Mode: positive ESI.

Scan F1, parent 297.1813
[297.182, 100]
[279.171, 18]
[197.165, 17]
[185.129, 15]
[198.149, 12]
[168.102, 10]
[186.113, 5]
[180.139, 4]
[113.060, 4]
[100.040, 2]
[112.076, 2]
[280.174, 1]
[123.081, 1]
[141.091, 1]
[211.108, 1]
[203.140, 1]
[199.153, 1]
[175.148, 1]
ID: Ion formula C15H25N2O4+; adduct and structure open. (p = 0.94). Retention 4.6 min.
Peak formulas, by exact mass: 297.182 C15H25N2O4+ precursor; 279.171 C15H23N2O3+ (loss of H2O); 211.108 C10H15N2O3+ (loss of C5H10O); 203.140 C9H19N2O3+ (loss of C6H6O); 198.149 C11H20NO2+ (loss of C4H5NO2); 197.165 C11H21N2O+; 186.113 C9H16NO3+; 185.129 C9H17N2O2+; 180.139 C11H18NO+; 168.102 C9H14NO2+; 141.091 C8H13O2+; 123.081 C8H11O+; 113.060 C6H9O2+; 112.076 C6H10NO+; 100.040 C4H6NO2+

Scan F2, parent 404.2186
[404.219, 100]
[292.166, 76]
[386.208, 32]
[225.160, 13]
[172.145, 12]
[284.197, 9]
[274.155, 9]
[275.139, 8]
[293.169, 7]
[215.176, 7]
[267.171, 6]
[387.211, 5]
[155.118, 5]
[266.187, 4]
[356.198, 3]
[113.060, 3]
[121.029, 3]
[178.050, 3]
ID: C21H30N3O5+; most likely C21H29N3O5 as [M+H]+. No structure assigned. (p = 0.98). Retention 4.6 min.
Peak formulas, by exact mass: 404.219 C21H30N3O5+ precursor; 386.208 C21H28N3O4+ (loss of H2O); 356.198 C20H26N3O3+ (loss of CH4O2); 292.166 C15H22N3O3+; 284.197 C14H26N3O3+; 275.139 C15H19N2O3+; 274.155 C15H20N3O2+; 267.171 C14H23N2O3+; 266.187 C14H24N3O2+; 225.160 C12H21N2O2+; 215.176 C11H23N2O2+; 172.145 C8H18N3O+; 155.118 C8H15N2O+; 113.060 C6H9O2+

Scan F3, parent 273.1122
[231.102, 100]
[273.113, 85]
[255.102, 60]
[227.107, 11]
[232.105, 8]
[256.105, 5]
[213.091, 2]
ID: C16H17O4+; most likely C16H16O4 as [M+H]+. No structure assigned. (p = 0.88). Retention 4.6 min.
Structure candidates for C16H16O4 [M+H]+, most likely first: 3,9-dihydroxy-8-methoxy-3-methyl-2,4-dihydroanthracen-1-one, COc1cccc2cc3c(c(O)c12)C(=O)CC(C)(O)C3: 11%; not listed: 89%
Peak formulas, by exact mass: 273.113 C16H17O4+ precursor; 255.102 C16H15O3+ (loss of H2O); 231.102 C14H15O3+ (loss of C2H2O); 227.107 C15H15O2+ (loss of CH2O2)

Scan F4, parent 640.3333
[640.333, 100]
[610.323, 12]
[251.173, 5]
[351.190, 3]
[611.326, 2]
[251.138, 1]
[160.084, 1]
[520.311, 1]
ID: C31H47N5NaO8+; most likely C31H47N5O8 as [M+Na]+. No structure assigned. (p = 0.92). Retention 4.6 min.
Peak formulas, by exact mass: 640.333 C31H47N5NaO8+ precursor; 610.323 C30H45N5NaO7+ (loss of CH2O); 251.173 C12H24N2NaO2+

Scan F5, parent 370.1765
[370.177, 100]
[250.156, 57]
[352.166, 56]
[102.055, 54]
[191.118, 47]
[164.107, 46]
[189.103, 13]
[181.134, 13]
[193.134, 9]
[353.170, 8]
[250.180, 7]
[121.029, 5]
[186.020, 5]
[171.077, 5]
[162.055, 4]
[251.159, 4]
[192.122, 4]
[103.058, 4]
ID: Best ion formula, uncertain: C20H24N3O4+. (p = 0.83). Retention 4.7 min.
Peak formulas, by exact mass: 370.177 C20H24N3O4+ precursor; 352.166 C20H22N3O3+ (loss of H2O); 250.156 C13H20N3O2+; 193.134 C11H17N2O+; 191.118 C11H15N2O+; 189.103 C11H13N2O+; 181.134 C10H17N2O+; 171.077 C7H11N2O3+; 164.107 C10H14NO+; 162.055 C9H8NO2+; 121.029 C7H5O2+; 102.055 C4H8NO2+

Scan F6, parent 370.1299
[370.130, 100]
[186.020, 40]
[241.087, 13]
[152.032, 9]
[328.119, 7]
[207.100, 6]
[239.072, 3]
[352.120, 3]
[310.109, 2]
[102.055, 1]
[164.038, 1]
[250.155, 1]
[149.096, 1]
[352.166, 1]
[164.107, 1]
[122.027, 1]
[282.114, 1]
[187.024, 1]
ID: C15H25NNaO6S+; most likely C15H25NO6S as [M+Na]+. No structure assigned. Likely class: Carboxylic acids and derivatives. (p = 0.98). Retention 4.7 min.
Peak formulas, by exact mass: 370.130 C15H25NNaO6S+ precursor; 352.120 C15H23NNaO5S+ (loss of H2O); 328.119 C13H23NNaO5S+ (loss of C2H2O); 310.109 C13H21NNaO4S+ (loss of C2H4O2); 241.087 C10H18NaO3S+; 239.072 C10H16NaO3S+; 207.100 C10H16NaO3+; 186.020 C5H9NNaO3S+; 152.032 C5H7NNaO3+

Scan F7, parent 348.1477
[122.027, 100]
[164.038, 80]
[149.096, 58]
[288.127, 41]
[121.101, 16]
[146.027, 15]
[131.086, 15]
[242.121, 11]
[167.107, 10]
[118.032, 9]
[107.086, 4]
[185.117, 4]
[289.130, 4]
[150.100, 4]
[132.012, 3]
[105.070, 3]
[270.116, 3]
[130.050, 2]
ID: C15H26NO6S+; most likely C15H25NO6S as [M+H]+. No structure assigned. Likely class: Carboxylic acids and derivatives. (p = 0.97). Retention 4.7 min.
Peak formulas, by exact mass: 288.127 C13H22NO4S+ (loss of C2H4O2); 242.121 C12H20NO2S+; 185.117 C10H17O3+; 167.107 C10H15O2+; 164.038 C5H10NO3S+; 149.096 C10H13O+; 146.027 C5H8NO2S+; 131.086 C10H11+; 122.027 C3H8NO2S+; 121.101 C9H13+; 118.032 C4H8NOS+; 107.086 C8H11+

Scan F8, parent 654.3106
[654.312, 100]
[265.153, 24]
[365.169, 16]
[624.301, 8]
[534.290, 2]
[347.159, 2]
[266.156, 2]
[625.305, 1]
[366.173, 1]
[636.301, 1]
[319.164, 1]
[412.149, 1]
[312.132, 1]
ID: Formula C35H37F2N9O2 ([M+H]+), rings plus double bonds: 21. No structure assigned. Retention 4.7 min.
Peak formulas, by exact mass: 654.312 C35H38F2N9O2+ precursor; 636.301 C35H36F2N9O+ (loss of H2O); 624.301 C34H36F2N9O+ (loss of CH2O); 347.159 C24H21F2+

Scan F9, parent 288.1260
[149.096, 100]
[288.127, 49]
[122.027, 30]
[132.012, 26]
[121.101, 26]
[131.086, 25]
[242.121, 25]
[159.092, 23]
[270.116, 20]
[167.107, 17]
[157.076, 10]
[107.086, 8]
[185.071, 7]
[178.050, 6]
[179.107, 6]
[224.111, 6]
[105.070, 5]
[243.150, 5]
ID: Ion formula C13H22NO4S+; adduct and structure open. (p = 0.91). Retention 4.7 min.
Peak formulas, by exact mass: 288.127 C13H22NO4S+ precursor; 270.116 C13H20NO3S+ (loss of H2O); 242.121 C12H20NO2S+ (loss of CH2O2); 224.111 C12H18NOS+ (loss of CH2O2 + H2O); 179.107 C11H15O2+; 167.107 C10H15O2+; 149.096 C10H13O+; 132.012 C4H6NO2S+; 131.086 C10H11+; 122.027 C3H8NO2S+; 121.101 C9H13+; 107.086 C8H11+; 105.070 C8H9+

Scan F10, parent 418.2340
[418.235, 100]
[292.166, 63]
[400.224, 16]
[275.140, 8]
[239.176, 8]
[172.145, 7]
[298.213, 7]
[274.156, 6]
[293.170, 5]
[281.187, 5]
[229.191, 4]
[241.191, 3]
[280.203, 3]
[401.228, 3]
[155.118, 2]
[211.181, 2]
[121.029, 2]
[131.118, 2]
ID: C22H32N3O5+; most likely C22H31N3O5 as [M+H]+. No structure assigned. (p = 0.94). Retention 4.7 min.
Peak formulas, by exact mass: 418.235 C22H32N3O5+ precursor; 400.224 C22H30N3O4+ (loss of H2O); 298.213 C15H28N3O3+; 292.166 C15H22N3O3+; 281.187 C15H25N2O3+; 280.203 C15H26N3O2+; 275.140 C15H19N2O3+; 274.156 C15H20N3O2+; 241.191 C13H25N2O2+; 239.176 C13H23N2O2+; 229.191 C12H25N2O2+; 172.145 C8H18N3O+

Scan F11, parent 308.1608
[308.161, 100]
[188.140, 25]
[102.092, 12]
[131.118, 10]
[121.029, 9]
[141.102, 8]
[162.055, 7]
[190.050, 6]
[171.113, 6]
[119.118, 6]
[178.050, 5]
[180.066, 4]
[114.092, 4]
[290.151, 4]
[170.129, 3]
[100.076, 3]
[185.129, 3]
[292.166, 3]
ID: Best ion formula, uncertain: C15H22N3O4+. (p = 0.82). Retention 4.9 min.
Peak formulas, by exact mass: 308.161 C15H22N3O4+ precursor; 290.151 C15H20N3O3+ (loss of H2O); 190.050 C10H8NO3+; 188.140 C8H18N3O2+; 185.129 C9H17N2O2+; 180.066 C9H10NO3+; 178.050 C9H8NO3+; 171.113 C8H15N2O2+; 170.129 C8H16N3O+; 162.055 C9H8NO2+; 141.102 C7H13N2O+; 131.118 C6H15N2O+; 121.029 C7H5O2+; 119.118 C5H15N2O+; 114.092 C6H12NO+; 102.092 C5H12NO+; 100.076 C5H10NO+

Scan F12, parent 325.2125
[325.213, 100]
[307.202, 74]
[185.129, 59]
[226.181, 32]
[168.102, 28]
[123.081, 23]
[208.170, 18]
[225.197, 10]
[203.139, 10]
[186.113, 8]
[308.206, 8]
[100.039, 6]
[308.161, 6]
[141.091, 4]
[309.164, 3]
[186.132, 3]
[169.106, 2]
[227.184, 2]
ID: Ion formula C17H29N2O4+; adduct and structure open. (p = 0.97). Retention 4.9 min.
Peak formulas, by exact mass: 325.213 C17H29N2O4+ precursor; 307.202 C17H27N2O3+ (loss of H2O); 226.181 C13H24NO2+ (loss of C4H5NO2); 225.197 C13H25N2O+; 208.170 C13H22NO+; 203.139 C9H19N2O3+; 186.113 C9H16NO3+; 185.129 C9H17N2O2+; 168.102 C9H14NO2+; 141.091 C8H13O2+; 123.081 C8H11O+; 100.039 C4H6NO2+

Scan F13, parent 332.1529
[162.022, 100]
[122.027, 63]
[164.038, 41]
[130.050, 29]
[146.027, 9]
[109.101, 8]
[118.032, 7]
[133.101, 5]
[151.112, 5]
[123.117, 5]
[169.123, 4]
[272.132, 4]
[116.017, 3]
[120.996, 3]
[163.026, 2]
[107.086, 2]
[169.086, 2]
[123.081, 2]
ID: C15H26NO5S+; most likely C15H25NO5S as [M+H]+. No structure assigned. Likely class: Carboxylic acids and derivatives. (p = 0.91). Retention 5.1 min.
Structure candidates for C15H25NO5S [M+H]+, most likely first: CCCCCC=CC(CC(=O)O)SCC(NC(C)=O)C(=O)O (in silico): 12%; not listed: 88%
Peak formulas, by exact mass: 169.123 C10H17O2+; 164.038 C5H10NO3S+; 162.022 C5H8NO3S+; 151.112 C10H15O+; 146.027 C5H8NO2S+; 133.101 C10H13+; 130.050 C5H8NO3+; 123.117 C9H15+; 122.027 C3H8NO2S+; 118.032 C4H8NOS+; 109.101 C8H13+

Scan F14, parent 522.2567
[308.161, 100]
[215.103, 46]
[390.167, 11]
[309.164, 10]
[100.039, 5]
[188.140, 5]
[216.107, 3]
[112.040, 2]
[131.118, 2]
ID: C24H36N5O8+; most likely C24H35N5O8 as [M+H]+. No structure assigned. (p = 0.94). Retention 5.1 min.
Peak formulas, by exact mass: 390.167 C19H24N3O6+; 308.161 C15H22N3O4+; 215.103 C9H15N2O4+; 188.140 C8H18N3O2+; 100.039 C4H6NO2+

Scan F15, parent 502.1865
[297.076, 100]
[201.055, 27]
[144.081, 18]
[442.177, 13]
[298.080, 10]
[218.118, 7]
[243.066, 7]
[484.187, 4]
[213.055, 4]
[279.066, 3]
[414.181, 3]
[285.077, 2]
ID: Unassigned. Retention 5.2 min.

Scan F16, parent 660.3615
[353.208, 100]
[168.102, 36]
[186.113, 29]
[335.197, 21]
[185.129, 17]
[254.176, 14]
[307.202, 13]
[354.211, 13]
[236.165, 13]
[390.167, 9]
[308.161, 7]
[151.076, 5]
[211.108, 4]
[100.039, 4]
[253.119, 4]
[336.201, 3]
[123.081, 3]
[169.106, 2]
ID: Unknown. Retention 5.2 min.

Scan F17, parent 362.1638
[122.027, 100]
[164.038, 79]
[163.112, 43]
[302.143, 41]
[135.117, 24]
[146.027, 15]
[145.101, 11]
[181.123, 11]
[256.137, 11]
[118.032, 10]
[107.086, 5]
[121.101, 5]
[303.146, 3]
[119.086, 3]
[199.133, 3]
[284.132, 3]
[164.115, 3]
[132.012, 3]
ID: C16H28NO6S+; most likely C16H27NO6S as [M+H]+. No structure assigned. Likely class: Carboxylic acids and derivatives. (p = 0.96). Retention 5.3 min.
Peak formulas, by exact mass: 302.143 C14H24NO4S+ (loss of C2H4O2); 256.137 C13H22NO2S+; 181.123 C11H17O2+; 164.038 C5H10NO3S+; 163.112 C11H15O+; 146.027 C5H8NO2S+; 145.101 C11H13+; 135.117 C10H15+; 122.027 C3H8NO2S+; 121.101 C9H13+; 118.032 C4H8NOS+; 107.086 C8H11+

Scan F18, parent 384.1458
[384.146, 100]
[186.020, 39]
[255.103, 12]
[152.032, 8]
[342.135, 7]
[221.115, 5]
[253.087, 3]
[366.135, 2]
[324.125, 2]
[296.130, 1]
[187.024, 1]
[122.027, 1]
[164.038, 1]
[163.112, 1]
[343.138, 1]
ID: C16H27NNaO6S+; most likely C16H27NO6S as [M+Na]+. No structure assigned. Likely class: Carboxylic acids and derivatives. (p = 0.99). Retention 5.3 min.
Peak formulas, by exact mass: 384.146 C16H27NNaO6S+ precursor; 366.135 C16H25NNaO5S+ (loss of H2O); 342.135 C14H25NNaO5S+ (loss of C2H2O); 324.125 C14H23NNaO4S+ (loss of C2H4O2); 255.103 C11H20NaO3S+; 253.087 C11H18NaO3S+; 221.115 C11H18NaO3+; 186.020 C5H9NNaO3S+; 152.032 C5H7NNaO3+

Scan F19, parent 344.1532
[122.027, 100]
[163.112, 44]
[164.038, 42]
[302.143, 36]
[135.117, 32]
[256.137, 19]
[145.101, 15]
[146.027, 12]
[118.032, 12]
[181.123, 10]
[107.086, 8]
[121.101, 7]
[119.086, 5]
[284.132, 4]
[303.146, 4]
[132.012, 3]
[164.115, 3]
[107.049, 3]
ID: C16H26NO5S+; most likely C16H25NO5S as [M+H]+. No structure assigned. Likely class: Carboxylic acids and derivatives. (p = 0.95). Retention 5.3 min.
Peak formulas, by exact mass: 302.143 C14H24NO4S+ (loss of C2H2O); 284.132 C14H22NO3S+ (loss of C2H4O2); 256.137 C13H22NO2S+ (loss of C3H4O3); 181.123 C11H17O2+; 164.038 C5H10NO3S+; 163.112 C11H15O+; 146.027 C5H8NO2S+; 145.101 C11H13+; 135.117 C10H15+; 122.027 C3H8NO2S+; 121.101 C9H13+; 119.086 C9H11+; 118.032 C4H8NOS+; 107.086 C8H11+

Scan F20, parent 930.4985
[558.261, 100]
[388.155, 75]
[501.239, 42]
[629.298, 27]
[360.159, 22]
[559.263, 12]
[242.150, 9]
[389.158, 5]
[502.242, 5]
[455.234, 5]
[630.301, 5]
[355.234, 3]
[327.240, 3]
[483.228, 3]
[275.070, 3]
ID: No confident match or formula. Retention 5.5 min.

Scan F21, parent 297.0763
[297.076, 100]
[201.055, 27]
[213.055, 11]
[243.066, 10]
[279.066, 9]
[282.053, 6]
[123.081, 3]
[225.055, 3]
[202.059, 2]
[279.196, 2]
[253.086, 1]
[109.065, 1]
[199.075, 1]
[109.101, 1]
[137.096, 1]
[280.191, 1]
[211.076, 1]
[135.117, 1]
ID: Ion formula C17H13O5+; adduct and structure open. (p = 0.99). Retention 5.6 min.
Peak formulas, by exact mass: 297.076 C17H13O5+ precursor; 282.053 C16H10O5+•; 279.066 C17H11O4+ (loss of H2O); 253.086 C16H13O3+ (loss of CO2); 243.066 C14H11O4+ (loss of C3H2O); 225.055 C14H9O3+ (loss of C3H4O2); 213.055 C13H9O3+ (loss of C4H4O2); 211.076 C14H11O2+ (loss of C3H2O3); 201.055 C12H9O3+ (loss of C5H4O2); 199.075 C13H11O2+ (loss of C4H2O3)

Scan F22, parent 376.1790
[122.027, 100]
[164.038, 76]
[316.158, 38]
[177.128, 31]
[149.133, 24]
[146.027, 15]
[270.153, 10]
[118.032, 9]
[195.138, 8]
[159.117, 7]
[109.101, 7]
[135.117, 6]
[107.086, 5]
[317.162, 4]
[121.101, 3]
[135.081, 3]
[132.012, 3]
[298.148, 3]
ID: C17H30NO6S+; most likely C17H29NO6S as [M+H]+. No structure assigned. Likely class: Carboxylic acids and derivatives. (p = 0.97). Retention 5.8 min.
Structure candidates for C17H29NO6S [M+H]+, most likely first: CC(=O)NC(CSC1CC(=O)OC1CCCCCCC(C)O)C(=O)O (in silico): 12%; not listed: 88%
Peak formulas, by exact mass: 316.158 C15H26NO4S+ (loss of C2H4O2); 270.153 C14H24NO2S+; 195.138 C12H19O2+; 177.128 C12H17O+; 164.038 C5H10NO3S+; 159.117 C12H15+; 149.133 C11H17+; 146.027 C5H8NO2S+; 135.117 C10H15+; 122.027 C3H8NO2S+; 118.032 C4H8NOS+; 109.101 C8H13+; 107.086 C8H11+

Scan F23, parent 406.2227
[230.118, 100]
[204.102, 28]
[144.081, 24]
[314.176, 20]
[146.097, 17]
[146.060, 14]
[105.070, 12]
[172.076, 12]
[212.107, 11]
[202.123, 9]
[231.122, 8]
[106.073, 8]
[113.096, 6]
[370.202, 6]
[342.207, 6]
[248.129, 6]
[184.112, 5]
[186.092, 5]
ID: C22H32NO6+; most likely C22H31NO6 as [M+H]+. No structure assigned. (p = 0.95). Retention 5.8 min.
Peak formulas, by exact mass: 370.202 C22H28NO4+ (loss of 2 H2O); 342.207 C21H28NO3+ (loss of CH2O2 + H2O); 314.176 C19H24NO3+ (loss of C3H8O3); 248.129 C14H18NO3+; 230.118 C14H16NO2+; 212.107 C14H14NO+; 204.102 C12H14NO2+; 202.123 C13H16NO+; 186.092 C12H12NO+; 184.112 C13H14N+; 172.076 C11H10NO+; 146.097 C10H12N+; 146.060 C9H8NO+; 144.081 C10H10N+; 113.096 C7H13O+; 105.070 C8H9+

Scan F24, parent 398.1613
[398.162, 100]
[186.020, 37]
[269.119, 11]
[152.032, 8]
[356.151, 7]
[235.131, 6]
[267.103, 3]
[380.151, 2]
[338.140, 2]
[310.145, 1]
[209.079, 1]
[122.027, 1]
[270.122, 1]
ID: C17H29NNaO6S+; most likely C17H29NO6S as [M+Na]+. No structure assigned. Likely class: Carboxylic acids and derivatives. (p = 0.99). Retention 5.8 min.
Structure candidates for C17H29NO6S [M+Na]+, most likely first: CC(=O)NC(CSC1CC(=O)OC1CCCCCCC(C)O)C(=O)O (in silico): 7%; CC(=O)NC(CSC1CC(=O)OC(CCCCCC(C)O)C1)C(=O)O (in silico): 3%; not listed: 90%
Peak formulas, by exact mass: 398.162 C17H29NNaO6S+ precursor; 380.151 C17H27NNaO5S+ (loss of H2O); 356.151 C15H27NNaO5S+ (loss of C2H2O); 338.140 C15H25NNaO4S+ (loss of C2H4O2); 269.119 C12H22NaO3S+; 267.103 C12H20NaO3S+; 235.131 C12H20NaO3+; 186.020 C5H9NNaO3S+; 152.032 C5H7NNaO3+

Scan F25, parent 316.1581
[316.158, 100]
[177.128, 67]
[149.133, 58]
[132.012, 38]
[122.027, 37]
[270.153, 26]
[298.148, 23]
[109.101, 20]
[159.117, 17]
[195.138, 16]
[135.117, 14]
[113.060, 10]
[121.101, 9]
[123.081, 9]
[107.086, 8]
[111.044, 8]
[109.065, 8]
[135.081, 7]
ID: Ion formula C15H26NO4S+; adduct and structure open. (p = 0.99) May be an in-source fragment of F22. Retention 5.8 min.
Peak formulas, by exact mass: 316.158 C15H26NO4S+ precursor; 298.148 C15H24NO3S+ (loss of H2O); 270.153 C14H24NO2S+ (loss of CH2O2); 195.138 C12H19O2+; 177.128 C12H17O+; 159.117 C12H15+; 149.133 C11H17+; 135.117 C10H15+; 135.081 C9H11O+; 132.012 C4H6NO2S+; 123.081 C8H11O+; 122.027 C3H8NO2S+; 121.101 C9H13+; 113.060 C6H9O2+; 111.044 C6H7O2+; 109.101 C8H13+; 109.065 C7H9O+; 107.086 C8H11+

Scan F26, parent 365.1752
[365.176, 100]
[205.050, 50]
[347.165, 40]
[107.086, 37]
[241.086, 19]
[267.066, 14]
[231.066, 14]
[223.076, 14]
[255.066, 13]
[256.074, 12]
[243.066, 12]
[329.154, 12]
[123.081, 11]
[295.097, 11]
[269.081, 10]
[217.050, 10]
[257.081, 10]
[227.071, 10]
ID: Best ion formula, uncertain: C23H25O4+. (p = 0.65). Retention 7.0 min.
Peak formulas, by exact mass: 365.176 C23H25O4+ precursor; 347.165 C23H23O3+ (loss of H2O); 329.154 C23H21O2+ (loss of 2 H2O); 295.097 C18H15O4+ (loss of C5H10); 269.081 C16H13O4+ (loss of C7H12); 267.066 C16H11O4+ (loss of C7H14); 257.081 C15H13O4+; 256.074 C15H12O4+•; 255.066 C15H11O4+; 243.066 C14H11O4+; 241.086 C15H13O3+; 231.066 C13H11O4+; 227.071 C14H11O3+; 223.076 C15H11O2+; 217.050 C12H9O4+; 205.050 C11H9O4+; 123.081 C8H11O+; 107.086 C8H11+

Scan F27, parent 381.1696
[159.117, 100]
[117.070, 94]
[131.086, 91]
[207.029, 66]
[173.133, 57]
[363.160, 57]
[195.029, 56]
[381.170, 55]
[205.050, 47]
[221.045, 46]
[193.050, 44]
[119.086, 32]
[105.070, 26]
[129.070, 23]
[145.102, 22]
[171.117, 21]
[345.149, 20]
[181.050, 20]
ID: Ion formula C23H25O5+; adduct and structure open. (p = 0.97). Retention 7.0 min.
Peak formulas, by exact mass: 381.170 C23H25O5+ precursor; 363.160 C23H23O4+ (loss of H2O); 345.149 C23H21O3+ (loss of 2 H2O); 221.045 C11H9O5+; 207.029 C10H7O5+; 205.050 C11H9O4+; 195.029 C9H7O5+; 193.050 C10H9O4+; 181.050 C9H9O4+; 173.133 C13H17+; 171.117 C13H15+; 159.117 C12H15+; 145.102 C11H13+; 131.086 C10H11+; 129.070 C10H9+; 119.086 C9H11+; 117.070 C9H9+; 105.070 C8H9+

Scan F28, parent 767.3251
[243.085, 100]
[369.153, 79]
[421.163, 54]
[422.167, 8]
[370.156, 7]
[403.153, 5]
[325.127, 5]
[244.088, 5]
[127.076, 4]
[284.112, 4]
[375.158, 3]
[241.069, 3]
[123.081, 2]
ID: No annotation. Retention 7.4 min.

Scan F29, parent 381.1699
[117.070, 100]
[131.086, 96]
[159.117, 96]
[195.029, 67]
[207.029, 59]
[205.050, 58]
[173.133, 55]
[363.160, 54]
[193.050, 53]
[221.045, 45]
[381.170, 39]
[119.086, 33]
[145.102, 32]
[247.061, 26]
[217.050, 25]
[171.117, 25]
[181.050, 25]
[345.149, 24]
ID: Ion formula C23H25O5+; adduct and structure open. (p = 0.97). Retention 7.4 min.
Peak formulas, by exact mass: 381.170 C23H25O5+ precursor; 363.160 C23H23O4+ (loss of H2O); 345.149 C23H21O3+ (loss of 2 H2O); 247.061 C13H11O5+; 221.045 C11H9O5+; 217.050 C12H9O4+; 207.029 C10H7O5+; 205.050 C11H9O4+; 195.029 C9H7O5+; 193.050 C10H9O4+; 181.050 C9H9O4+; 173.133 C13H17+; 171.117 C13H15+; 159.117 C12H15+; 145.102 C11H13+; 131.086 C10H11+; 119.086 C9H11+; 117.070 C9H9+

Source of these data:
Sample origin: Streptomyces sp.
Acquired on: Q Exactive
Time: 14 days
Material: culture extract
Method: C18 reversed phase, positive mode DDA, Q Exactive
Extract: methanol
Medium: ISP-2 agar
Study: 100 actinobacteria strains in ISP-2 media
